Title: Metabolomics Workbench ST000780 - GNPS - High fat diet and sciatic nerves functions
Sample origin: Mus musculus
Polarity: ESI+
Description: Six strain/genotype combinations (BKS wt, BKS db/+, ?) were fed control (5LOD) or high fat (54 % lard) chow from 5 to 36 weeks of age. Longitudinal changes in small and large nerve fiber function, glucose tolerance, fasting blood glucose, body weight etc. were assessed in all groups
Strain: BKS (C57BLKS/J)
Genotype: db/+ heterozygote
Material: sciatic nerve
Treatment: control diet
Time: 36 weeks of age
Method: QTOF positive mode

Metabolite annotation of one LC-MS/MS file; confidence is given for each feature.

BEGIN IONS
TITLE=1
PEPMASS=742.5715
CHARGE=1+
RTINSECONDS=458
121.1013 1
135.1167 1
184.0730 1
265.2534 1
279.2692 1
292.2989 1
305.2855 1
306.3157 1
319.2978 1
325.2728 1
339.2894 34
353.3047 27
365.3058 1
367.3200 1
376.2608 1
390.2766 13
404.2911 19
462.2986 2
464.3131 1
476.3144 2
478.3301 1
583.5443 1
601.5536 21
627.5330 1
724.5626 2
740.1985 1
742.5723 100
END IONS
Likely formula C42H80NO7P ([M+H]+, ion C42H81NO7P+).
Peaks: 742.5723: C42H81NO7P+ precursor | 724.5626: C42H79NO6P+ loss of H2O | 601.5536: C40H73O3+ | 476.3144: C24H47NO6P+ | 462.2986: C23H45NO6P+ | 404.2911: C21H43NO4P+ | 390.2766: C20H41NO4P+ | 353.3047: C22H41O3+ | 339.2894: C21H39O3+

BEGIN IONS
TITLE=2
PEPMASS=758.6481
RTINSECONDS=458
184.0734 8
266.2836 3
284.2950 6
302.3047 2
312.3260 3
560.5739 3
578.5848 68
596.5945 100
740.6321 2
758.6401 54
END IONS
No annotation.

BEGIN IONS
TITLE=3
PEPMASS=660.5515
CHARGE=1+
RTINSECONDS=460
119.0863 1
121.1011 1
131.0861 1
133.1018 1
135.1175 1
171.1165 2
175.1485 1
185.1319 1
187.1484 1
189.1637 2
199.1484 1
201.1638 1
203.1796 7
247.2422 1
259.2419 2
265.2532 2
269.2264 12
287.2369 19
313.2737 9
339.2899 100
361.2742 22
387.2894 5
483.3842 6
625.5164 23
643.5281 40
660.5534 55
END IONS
[M+NH4]+ of DG 18:1_20:4, C41H70O5 (rule-based lipid annotation).
Peaks: 660.5534: C41H74NO5+ precursor | 643.5281: C41H71O5+ loss of NH3 | 625.5164: C41H69O4+ loss of H2O + NH3 | 387.2894: C25H39O3+ | 361.2742: C23H37O3+ | 339.2899: C21H39O3+ | 313.2737: C19H37O3+ | 287.2369: C20H31O+ | 269.2264: C20H29+ | 203.1796: C15H23+

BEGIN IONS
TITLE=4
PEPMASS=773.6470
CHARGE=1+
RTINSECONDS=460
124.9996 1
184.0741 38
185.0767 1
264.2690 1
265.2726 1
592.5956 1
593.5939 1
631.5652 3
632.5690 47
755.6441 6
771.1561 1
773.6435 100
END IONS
sphingomyelin; SM 39:1;O2; C44H89N2O6P; [M+H]+.
Peaks: 755.6441: C44H88N2O5P+ loss of H2O | 184.0741: C5H15NO4P+

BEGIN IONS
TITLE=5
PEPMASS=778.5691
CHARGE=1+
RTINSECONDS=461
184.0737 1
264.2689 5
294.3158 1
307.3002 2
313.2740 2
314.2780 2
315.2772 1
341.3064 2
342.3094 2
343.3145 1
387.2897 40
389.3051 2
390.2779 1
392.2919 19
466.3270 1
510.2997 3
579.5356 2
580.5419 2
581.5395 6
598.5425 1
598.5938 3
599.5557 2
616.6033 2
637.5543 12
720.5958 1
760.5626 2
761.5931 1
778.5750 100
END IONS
Likely formula C45H80NO7P ([M+H]+, ion C45H81NO7P+). Class: Glycerophospholipids.
Peaks: 778.5750: C45H81NO7P+ precursor | 616.6033: C41H78NO2+ | 598.5938: C41H76NO+ | 579.5356: C37H71O4+ | 510.2997: C27H45NO6P+ | 392.2919: C20H43NO4P+ | 389.3051: C25H41O3+ | 387.2897: C25H39O3+ | 341.3064: C21H41O3+ | 313.2740: C19H37O3+ | 264.2689: C18H34N+

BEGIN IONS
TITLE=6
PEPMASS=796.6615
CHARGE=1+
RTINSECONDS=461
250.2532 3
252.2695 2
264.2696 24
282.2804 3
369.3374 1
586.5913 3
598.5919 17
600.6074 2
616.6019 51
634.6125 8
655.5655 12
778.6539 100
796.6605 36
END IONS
Likely formula C47H89NO8 ([M+H]+, ion C47H90NO8+).
Peaks: 796.6605: C47H90NO8+ precursor | 778.6539: C47H88NO7+ loss of H2O | 634.6125: C41H80NO3+ | 616.6019: C41H78NO2+ | 598.5919: C41H76NO+ | 264.2696: C18H34N+

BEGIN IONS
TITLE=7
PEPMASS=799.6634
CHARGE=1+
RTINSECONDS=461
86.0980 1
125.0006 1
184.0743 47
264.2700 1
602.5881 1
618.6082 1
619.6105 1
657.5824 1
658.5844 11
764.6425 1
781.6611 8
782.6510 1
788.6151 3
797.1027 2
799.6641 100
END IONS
SM 41:2;O2, C46H91N2O6P, [M+H]+; sphingomyelin by its class-specific fragments. Sum composition; the individual chains are not resolved.
Peaks: 799.6641: C46H92N2O6P+ precursor | 781.6611: C46H90N2O5P+ loss of H2O | 184.0743: C5H15NO4P+

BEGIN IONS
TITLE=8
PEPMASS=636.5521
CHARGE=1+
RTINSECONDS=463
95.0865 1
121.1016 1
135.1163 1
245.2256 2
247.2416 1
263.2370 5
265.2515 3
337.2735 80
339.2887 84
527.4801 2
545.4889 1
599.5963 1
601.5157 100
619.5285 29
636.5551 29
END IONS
diacylglycerol; DG 18:1_18:2; C39H70O5; [M+NH4]+.
Peaks: 636.5551: C39H74NO5+ precursor | 619.5285: C39H71O5+ loss of NH3 | 601.5157: C39H69O4+ loss of H2O + NH3 | 339.2887: C21H39O3+ | 337.2735: C21H37O3+ | 263.2370: C18H31O+

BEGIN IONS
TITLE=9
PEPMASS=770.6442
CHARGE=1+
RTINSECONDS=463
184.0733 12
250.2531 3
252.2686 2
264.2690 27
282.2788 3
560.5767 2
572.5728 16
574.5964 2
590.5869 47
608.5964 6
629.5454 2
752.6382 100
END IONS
Likely formula C45H87NO8 ([M+H]+, ion C45H88NO8+).
Peaks: 752.6382: C45H86NO7+ loss of H2O | 608.5964: C39H78NO3+ | 590.5869: C39H76NO2+ | 264.2690: C18H34N+ | 184.0733: C9H12O4+•

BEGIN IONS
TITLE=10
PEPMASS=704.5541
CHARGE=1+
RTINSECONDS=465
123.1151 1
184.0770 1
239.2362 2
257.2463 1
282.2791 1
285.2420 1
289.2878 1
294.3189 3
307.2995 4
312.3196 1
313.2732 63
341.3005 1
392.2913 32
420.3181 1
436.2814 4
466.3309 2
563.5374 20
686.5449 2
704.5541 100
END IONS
Likely formula C39H78NO7P ([M+H]+, ion C39H79NO7P+).
Peaks: 704.5541: C39H79NO7P+ precursor | 563.5374: C37H71O3+ | 436.2814: C21H43NO6P+ | 392.2913: C20H43NO4P+ | 313.2732: C19H37O3+ | 307.2995: C21H39O+

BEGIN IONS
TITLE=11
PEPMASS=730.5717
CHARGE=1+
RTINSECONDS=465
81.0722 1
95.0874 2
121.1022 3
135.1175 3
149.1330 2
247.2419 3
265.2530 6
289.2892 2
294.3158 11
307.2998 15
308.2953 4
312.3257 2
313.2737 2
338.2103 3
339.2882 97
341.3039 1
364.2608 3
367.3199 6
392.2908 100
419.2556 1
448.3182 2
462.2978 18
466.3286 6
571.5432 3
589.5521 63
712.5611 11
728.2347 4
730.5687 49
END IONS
Likely formula C41H80NO7P ([M+H]+, ion C41H81NO7P+).
Peaks: 730.5687: C41H81NO7P+ precursor | 712.5611: C41H79NO6P+ loss of H2O | 589.5521: C39H73O3+ | 466.3286: C23H49NO6P+ | 462.2978: C23H45NO6P+ | 392.2908: C20H43NO4P+ | 367.3199: C23H43O3+ | 339.2882: C21H39O3+ | 308.2953: C20H38NO+ | 307.2998: C21H39O+ | 294.3158: C20H40N+ | 265.2530: C18H33O+

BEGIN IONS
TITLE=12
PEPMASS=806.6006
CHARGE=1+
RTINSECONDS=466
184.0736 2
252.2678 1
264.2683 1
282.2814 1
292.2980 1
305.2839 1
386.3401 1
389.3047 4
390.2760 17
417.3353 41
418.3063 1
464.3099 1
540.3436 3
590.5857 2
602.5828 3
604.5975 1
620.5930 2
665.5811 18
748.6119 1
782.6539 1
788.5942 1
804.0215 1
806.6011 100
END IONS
Likely formula C47H84NO7P ([M+H]+, ion C47H85NO7P+). Class: Glycerophospholipids.
Peaks: 806.6011: C47H85NO7P+ precursor | 540.3436: C29H51NO6P+ | 417.3353: C27H45O3+ | 390.2760: C20H41NO4P+ | 389.3047: C25H41O3+ | 184.0736: C5H15NO4P+

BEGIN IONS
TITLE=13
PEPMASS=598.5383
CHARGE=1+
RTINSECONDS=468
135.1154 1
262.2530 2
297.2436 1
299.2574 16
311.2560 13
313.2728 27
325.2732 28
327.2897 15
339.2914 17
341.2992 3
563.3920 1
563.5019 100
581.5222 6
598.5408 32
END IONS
Level 3: DG 33:1 | C36H68O5 | [M+NH4]+.
Peaks: 598.5408: C36H72NO5+ precursor | 563.5019: C36H67O4+ loss of H2O + NH3 | 339.2914: C21H39O3+ | 327.2897: C20H39O3+ | 325.2732: C20H37O3+ | 313.2728: C19H37O3+ | 299.2574: C18H35O3+

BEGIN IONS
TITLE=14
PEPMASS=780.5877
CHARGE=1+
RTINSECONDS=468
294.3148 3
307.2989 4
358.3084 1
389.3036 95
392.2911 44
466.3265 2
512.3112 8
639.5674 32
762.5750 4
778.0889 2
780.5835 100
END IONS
Lipid PE O-40:5 (C45H82NO7P, [M+H]+), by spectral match. Sum composition; the individual chains are not resolved.
Peaks: 780.5835: C45H83NO7P+ precursor | 639.5674: C43H75O3+ | 389.3036: C25H41O3+ | 307.2989: C21H39O+

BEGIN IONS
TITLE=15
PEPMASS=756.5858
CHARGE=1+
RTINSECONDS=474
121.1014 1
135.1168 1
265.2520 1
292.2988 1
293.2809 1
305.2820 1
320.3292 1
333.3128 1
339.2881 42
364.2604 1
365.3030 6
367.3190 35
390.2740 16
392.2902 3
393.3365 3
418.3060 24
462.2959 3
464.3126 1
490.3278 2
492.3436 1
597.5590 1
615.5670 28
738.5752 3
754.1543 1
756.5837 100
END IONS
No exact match. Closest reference: PE O-36:2 ([M+H]+ 730.5745), shifted by +26.0157 (+C2H2). So [M+H]+ of C43H82NO7P. The formula is firmer than the structure.
Peaks: 756.5837: C43H83NO7P+ precursor | 738.5752: C43H81NO6P+ loss of H2O | 464.3126: C23H47NO6P+ | 418.3060: C22H45NO4P+ | 392.2902: C20H43NO4P+ | 367.3190: C23H43O3+ | 365.3030: C23H41O3+ | 364.2604: C18H39NO4P+ | 339.2881: C21H39O3+ | 320.3292: C22H42N+ | 292.2988: C20H38N+ | 265.2520: C18H33O+ | 135.1168: C10H15+ | 121.1014: C9H13+

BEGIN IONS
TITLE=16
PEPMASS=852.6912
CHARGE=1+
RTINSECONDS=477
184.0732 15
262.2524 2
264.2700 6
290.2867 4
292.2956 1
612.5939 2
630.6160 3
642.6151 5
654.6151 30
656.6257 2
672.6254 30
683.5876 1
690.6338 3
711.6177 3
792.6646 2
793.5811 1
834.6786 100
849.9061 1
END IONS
Likely formula C50H93NO9 ([M+H]+, ion C50H94NO9+).
Peaks: 834.6786: C50H92NO8+ loss of H2O | 264.2700: C18H34N+ | 184.0732: C9H12O4+•

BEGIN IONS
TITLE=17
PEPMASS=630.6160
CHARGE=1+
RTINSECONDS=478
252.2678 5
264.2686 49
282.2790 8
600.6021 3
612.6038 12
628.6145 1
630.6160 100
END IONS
Composition C42H80NO2+; not identified further.
Peaks: 630.6160: C42H80NO2+ precursor | 282.2790: C18H36NO+ | 264.2686: C18H34N+ | 252.2678: C17H34N+

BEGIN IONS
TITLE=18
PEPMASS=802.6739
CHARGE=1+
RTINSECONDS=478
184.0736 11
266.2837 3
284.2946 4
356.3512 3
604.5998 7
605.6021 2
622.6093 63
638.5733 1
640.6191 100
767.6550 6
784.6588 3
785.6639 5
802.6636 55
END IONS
Composition C46H92NO9+; not identified further.
Peaks: 640.6191: C44H80O2+• | 604.5998: C40H78NO2+ | 184.0736: C9H12O4+•

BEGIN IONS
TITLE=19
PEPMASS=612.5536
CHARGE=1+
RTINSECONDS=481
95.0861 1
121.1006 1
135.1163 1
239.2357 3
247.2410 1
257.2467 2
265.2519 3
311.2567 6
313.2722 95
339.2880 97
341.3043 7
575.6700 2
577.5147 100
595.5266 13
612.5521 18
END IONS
diacylglycerol; DG 16:0_18:1; C37H70O5; [M+NH4]+.
Peaks: 612.5521: C37H74NO5+ precursor | 595.5266: C37H71O5+ loss of NH3 | 341.3043: C21H41O3+ | 339.2880: C21H39O3+ | 313.2722: C19H37O3+ | 311.2567: C19H35O3+

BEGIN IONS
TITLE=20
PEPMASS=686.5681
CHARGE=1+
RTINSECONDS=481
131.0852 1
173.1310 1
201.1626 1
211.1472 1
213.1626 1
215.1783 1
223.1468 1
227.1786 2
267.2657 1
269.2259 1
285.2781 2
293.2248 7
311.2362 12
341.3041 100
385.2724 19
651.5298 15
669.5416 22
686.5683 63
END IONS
Level 3: DG 18:0_22:6 | C43H72O5 | [M+NH4]+.
Peaks: 686.5683: C43H76NO5+ precursor | 669.5416: C43H73O5+ loss of NH3 | 385.2724: C25H37O3+ | 341.3041: C21H41O3+ | 311.2362: C22H31O+ | 293.2248: C22H29+

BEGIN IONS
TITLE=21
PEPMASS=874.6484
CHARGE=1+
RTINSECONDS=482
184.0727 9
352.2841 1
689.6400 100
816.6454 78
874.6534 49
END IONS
Likely formula C48H92NO10P ([M+H]+, ion C48H93NO10P+).
Peaks: 874.6534: C48H93NO10P+ precursor | 816.6454: C46H91NO8P+ loss of C2H2O2 | 184.0727: C5H15NO4P+

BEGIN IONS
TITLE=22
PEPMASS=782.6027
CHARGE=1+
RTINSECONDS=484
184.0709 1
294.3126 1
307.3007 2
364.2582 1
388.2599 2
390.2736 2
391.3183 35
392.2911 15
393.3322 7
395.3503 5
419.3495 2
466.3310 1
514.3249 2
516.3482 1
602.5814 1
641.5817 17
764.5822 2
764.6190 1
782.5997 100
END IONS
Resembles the [M+H]+ spectrum of PE O-38:3 (m/z 756.5902); the precursor differs by +C2H2. Likely C45H84NO7P, observed as [M+H]+. The scaffold is a hypothesis.
Peaks: 782.5997: C45H85NO7P+ precursor | 395.3503: C25H47O3+ | 392.2911: C20H43NO4P+ | 391.3183: C25H43O3+ | 388.2599: C20H39NO4P+ | 307.3007: C21H39O+
